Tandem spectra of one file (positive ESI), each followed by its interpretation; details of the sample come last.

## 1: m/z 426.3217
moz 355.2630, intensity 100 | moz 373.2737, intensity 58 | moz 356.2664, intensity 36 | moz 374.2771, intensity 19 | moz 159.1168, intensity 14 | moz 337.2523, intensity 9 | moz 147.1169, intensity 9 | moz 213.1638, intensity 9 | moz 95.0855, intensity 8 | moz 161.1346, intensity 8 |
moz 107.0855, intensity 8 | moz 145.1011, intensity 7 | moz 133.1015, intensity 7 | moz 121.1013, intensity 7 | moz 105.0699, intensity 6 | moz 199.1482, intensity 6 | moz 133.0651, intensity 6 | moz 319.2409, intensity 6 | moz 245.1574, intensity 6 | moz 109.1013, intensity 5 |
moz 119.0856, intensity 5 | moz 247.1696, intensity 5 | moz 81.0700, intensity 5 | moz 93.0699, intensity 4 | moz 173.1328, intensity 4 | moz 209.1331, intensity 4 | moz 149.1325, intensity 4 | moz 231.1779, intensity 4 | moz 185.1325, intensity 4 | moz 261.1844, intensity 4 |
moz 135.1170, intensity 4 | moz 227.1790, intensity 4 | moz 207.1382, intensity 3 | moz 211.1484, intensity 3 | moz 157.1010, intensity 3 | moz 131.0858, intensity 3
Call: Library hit: cholic acid; C24H40O5; [M+NH4]+; C(C)(CCC(=O)O)C1CCC2C3C(O)CC4CC(O)CCC4(C)C3CC(O)C12C. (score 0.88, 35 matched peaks). Elutes at 4.6 min.
Peak assignments: m/z 81.0700 C6H9+; m/z 93.0699 C7H9+; m/z 95.0855 C7H11+; m/z 105.0699 C8H9+; m/z 107.0855 C8H11+; m/z 119.0856 C9H11+; m/z 121.1013 C9H13+; m/z 131.0858 C10H11+; m/z 133.1015 C10H13+; m/z 135.1170 C10H15+; m/z 145.1011 C11H13+; m/z 147.1169 C11H15+; m/z 157.1010 C12H13+; m/z 159.1168 C12H15+; m/z 173.1328 C13H17+; m/z 185.1325 C14H17+; m/z 199.1482 C15H19+; m/z 209.1331 C16H17+; m/z 213.1638 C16H21+; m/z 227.1790 C17H23+ loss of C7H21NO5; m/z 337.2523 C24H33O+ loss of H11NO4; m/z 355.2630 C24H35O2+ loss of H9NO3; m/z 373.2737 C24H37O3+ loss of 2 H2O + NH3

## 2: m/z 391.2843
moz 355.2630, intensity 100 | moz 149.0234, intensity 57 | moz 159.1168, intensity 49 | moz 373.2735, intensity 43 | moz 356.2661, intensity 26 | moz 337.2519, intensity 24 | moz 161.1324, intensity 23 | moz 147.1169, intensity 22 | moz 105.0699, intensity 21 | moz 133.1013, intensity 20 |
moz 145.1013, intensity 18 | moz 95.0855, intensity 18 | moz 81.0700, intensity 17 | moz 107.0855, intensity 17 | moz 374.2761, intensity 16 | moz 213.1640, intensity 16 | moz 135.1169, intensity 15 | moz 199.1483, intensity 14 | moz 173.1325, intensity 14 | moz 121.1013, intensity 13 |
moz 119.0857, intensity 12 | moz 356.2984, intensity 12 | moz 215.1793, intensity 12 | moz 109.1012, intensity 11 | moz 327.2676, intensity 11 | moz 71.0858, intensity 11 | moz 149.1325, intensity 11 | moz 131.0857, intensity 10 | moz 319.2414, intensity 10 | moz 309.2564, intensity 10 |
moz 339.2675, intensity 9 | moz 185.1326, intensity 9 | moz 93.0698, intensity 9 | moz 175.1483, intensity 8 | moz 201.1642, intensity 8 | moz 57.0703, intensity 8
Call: The ion is C24H39O4+. Class: Steroids and steroid derivatives. Elutes at 4.6 min.
Peak assignments: m/z 57.0703 C4H9+; m/z 71.0858 C5H11+; m/z 81.0700 C6H9+; m/z 93.0698 C7H9+; m/z 95.0855 C7H11+; m/z 105.0699 C8H9+; m/z 107.0855 C8H11+; m/z 109.1012 C8H13+; m/z 119.0857 C9H11+; m/z 121.1013 C9H13+; m/z 131.0857 C10H11+; m/z 133.1013 C10H13+; m/z 135.1169 C10H15+; m/z 145.1013 C11H13+; m/z 147.1169 C11H15+; m/z 149.0234 C8H5O3+; m/z 149.1325 C11H17+; m/z 159.1168 C12H15+; m/z 161.1324 C12H17+; m/z 173.1325 C13H17+; m/z 175.1483 C13H19+; m/z 185.1326 C14H17+; m/z 199.1483 C15H19+ loss of C9H20O4; m/z 201.1642 C15H21+ loss of C9H18O4; m/z 213.1640 C16H21+ loss of C8H18O4; m/z 215.1793 C16H23+ loss of C8H16O4; m/z 309.2564 C23H33+ loss of CH6O4; m/z 319.2414 C24H31+ loss of H8O4; m/z 327.2676 C23H35O+ loss of CH2O2 + H2O; m/z 337.2519 C24H33O+ loss of 3 H2O; m/z 355.2630 C24H35O2+ loss of 2 H2O; m/z 373.2735 C24H37O3+ loss of H2O

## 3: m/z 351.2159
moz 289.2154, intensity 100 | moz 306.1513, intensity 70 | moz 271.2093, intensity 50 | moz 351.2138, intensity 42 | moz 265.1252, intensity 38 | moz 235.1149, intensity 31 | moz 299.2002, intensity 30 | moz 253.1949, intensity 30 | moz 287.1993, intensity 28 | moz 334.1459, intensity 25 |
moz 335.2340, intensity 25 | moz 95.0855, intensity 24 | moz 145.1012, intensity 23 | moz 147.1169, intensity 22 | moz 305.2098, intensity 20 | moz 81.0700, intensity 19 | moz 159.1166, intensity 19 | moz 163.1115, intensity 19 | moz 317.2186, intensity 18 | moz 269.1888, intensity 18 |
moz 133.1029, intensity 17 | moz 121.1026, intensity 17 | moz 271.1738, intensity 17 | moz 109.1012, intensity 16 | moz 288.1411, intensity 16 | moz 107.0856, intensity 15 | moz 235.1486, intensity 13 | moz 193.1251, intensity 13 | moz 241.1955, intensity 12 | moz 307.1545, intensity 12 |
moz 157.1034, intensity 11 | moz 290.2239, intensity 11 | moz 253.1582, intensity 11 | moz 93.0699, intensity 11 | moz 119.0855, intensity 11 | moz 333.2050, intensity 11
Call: The ion is C20H31O5+. Elutes at 4.6 min.
Peak assignments: m/z 81.0700 C6H9+; m/z 93.0699 C7H9+; m/z 95.0855 C7H11+; m/z 107.0856 C8H11+; m/z 109.1012 C8H13+; m/z 119.0855 C9H11+; m/z 145.1012 C11H13+; m/z 147.1169 C11H15+; m/z 159.1166 C12H15+ loss of C8H16O5; m/z 163.1115 C11H15O+ loss of C9H16O4; m/z 235.1486 C18H19+ loss of C2H12O5; m/z 241.1955 C18H25+ loss of C2H6O5; m/z 253.1582 C18H21O+ loss of C2H10O4; m/z 253.1949 C19H25+ loss of CH6O5; m/z 269.1888 C19H25O+ loss of CH6O4; m/z 287.1993 C19H27O2+ loss of CH2O2 + H2O; m/z 289.2154 C19H29O2+ loss of CH2O3; m/z 290.2239 C19H30O2+•; m/z 305.2098 C19H29O3+ loss of CH2O2; m/z 333.2050 C20H29O4+ loss of H2O; m/z 351.2138 precursor

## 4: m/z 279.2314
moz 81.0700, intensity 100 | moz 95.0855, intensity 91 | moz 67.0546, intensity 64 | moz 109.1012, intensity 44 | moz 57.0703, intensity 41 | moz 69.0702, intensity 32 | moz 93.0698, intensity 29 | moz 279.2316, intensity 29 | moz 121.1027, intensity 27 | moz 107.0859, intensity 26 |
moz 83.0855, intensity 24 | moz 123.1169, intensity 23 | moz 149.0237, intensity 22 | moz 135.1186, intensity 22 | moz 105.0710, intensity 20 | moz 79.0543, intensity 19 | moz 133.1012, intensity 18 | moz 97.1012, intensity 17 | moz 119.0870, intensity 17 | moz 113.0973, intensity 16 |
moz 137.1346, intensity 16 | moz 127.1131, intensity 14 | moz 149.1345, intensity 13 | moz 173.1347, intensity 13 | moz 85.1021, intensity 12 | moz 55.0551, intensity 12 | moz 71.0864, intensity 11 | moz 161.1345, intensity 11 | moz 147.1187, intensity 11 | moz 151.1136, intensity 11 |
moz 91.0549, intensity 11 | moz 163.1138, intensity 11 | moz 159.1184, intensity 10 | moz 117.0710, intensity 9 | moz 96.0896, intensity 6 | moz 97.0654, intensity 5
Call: The ion is C18H31O2+. Class: Fatty Acyls. Elutes at 4.6 min.
Peak assignments: m/z 55.0551 C4H7+; m/z 57.0703 C4H9+; m/z 67.0546 C5H7+; m/z 69.0702 C5H9+; m/z 71.0864 C5H11+; m/z 79.0543 C6H7+; m/z 81.0700 C6H9+ loss of C12H22O2; m/z 83.0855 C6H11+ loss of C12H20O2; m/z 85.1021 C6H13+ loss of C12H18O2; m/z 91.0549 C7H7+ loss of C11H24O2; m/z 93.0698 C7H9+ loss of C11H22O2; m/z 95.0855 C7H11+ loss of C11H20O2; m/z 97.0654 C6H9O+ loss of C12H22O; m/z 97.1012 C7H13+ loss of C11H18O2; m/z 105.0710 C8H9+ loss of C10H22O2; m/z 107.0859 C8H11+ loss of C10H20O2; m/z 109.1012 C8H13+ loss of C10H18O2; m/z 113.0973 C7H13O+ loss of C11H18O; m/z 117.0710 C9H9+ loss of C9H22O2; m/z 123.1169 C9H15+ loss of C9H16O2; m/z 127.1131 C8H15O+ loss of C10H16O; m/z 133.1012 C10H13+ loss of C8H18O2; m/z 279.2316 precursor

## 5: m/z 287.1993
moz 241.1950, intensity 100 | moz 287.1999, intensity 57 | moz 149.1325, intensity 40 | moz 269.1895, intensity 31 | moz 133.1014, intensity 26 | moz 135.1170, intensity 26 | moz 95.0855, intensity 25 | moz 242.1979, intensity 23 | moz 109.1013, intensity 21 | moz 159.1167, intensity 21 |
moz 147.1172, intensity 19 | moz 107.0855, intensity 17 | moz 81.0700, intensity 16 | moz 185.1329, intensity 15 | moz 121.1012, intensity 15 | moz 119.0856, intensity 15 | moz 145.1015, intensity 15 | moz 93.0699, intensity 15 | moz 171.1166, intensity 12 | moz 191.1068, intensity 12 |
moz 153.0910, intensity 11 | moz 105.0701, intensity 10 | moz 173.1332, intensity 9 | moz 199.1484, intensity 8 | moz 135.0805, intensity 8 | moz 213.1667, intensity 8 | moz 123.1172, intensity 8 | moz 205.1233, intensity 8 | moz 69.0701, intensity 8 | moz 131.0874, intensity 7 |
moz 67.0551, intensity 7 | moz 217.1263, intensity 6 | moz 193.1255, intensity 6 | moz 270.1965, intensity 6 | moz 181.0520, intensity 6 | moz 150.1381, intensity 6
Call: The ion is C19H27O2+. Elutes at 4.6 min.
Peak assignments: m/z 67.0551 C5H7+; m/z 69.0701 C5H9+; m/z 81.0700 C6H9+; m/z 93.0699 C7H9+ loss of C12H18O2; m/z 95.0855 C7H11+ loss of C12H16O2; m/z 105.0701 C8H9+ loss of C11H18O2; m/z 107.0855 C8H11+ loss of C11H16O2; m/z 109.1013 C8H13+ loss of C11H14O2; m/z 119.0856 C9H11+ loss of C10H16O2; m/z 121.1012 C9H13+ loss of C10H14O2; m/z 123.1172 C9H15+ loss of C10H12O2; m/z 133.1014 C10H13+ loss of C9H14O2; m/z 135.0805 C9H11O+ loss of C10H16O; m/z 135.1170 C10H15+ loss of C9H12O2; m/z 145.1015 C11H13+ loss of C8H14O2; m/z 147.1172 C11H15+ loss of C8H12O2; m/z 149.1325 C11H17+ loss of C8H10O2; m/z 153.0910 C9H13O2+ loss of C10H14; m/z 159.1167 C12H15+ loss of C7H12O2; m/z 171.1166 C13H15+ loss of C6H12O2; m/z 173.1332 C13H17+ loss of C6H10O2; m/z 185.1329 C14H17+ loss of C5H10O2; m/z 191.1068 C12H15O2+ loss of C7H12; m/z 199.1484 C15H19+ loss of C4H8O2; m/z 205.1233 C13H17O2+ loss of C6H10; m/z 241.1950 C18H25+ loss of CH2O2; m/z 269.1895 C19H25O+ loss of H2O; m/z 287.1999 precursor

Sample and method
Sample origin: Mus musculus
MS platform: Q-Exactive
Preparation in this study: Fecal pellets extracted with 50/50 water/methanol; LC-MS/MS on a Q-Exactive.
Material: feces
Time: collection 10
Cage: 2
Medium: high-fat diet
Treatment: intermittent hypoxia (IHH)
Latitude and longitude as deposited: 32.84 N, 117.26 W
Genotype: LDLR knockout
Extract: 50/50 water/methanol
Setting: In chamber
Dose: 8 weeks
Project: Mouse Fecal Metabolites
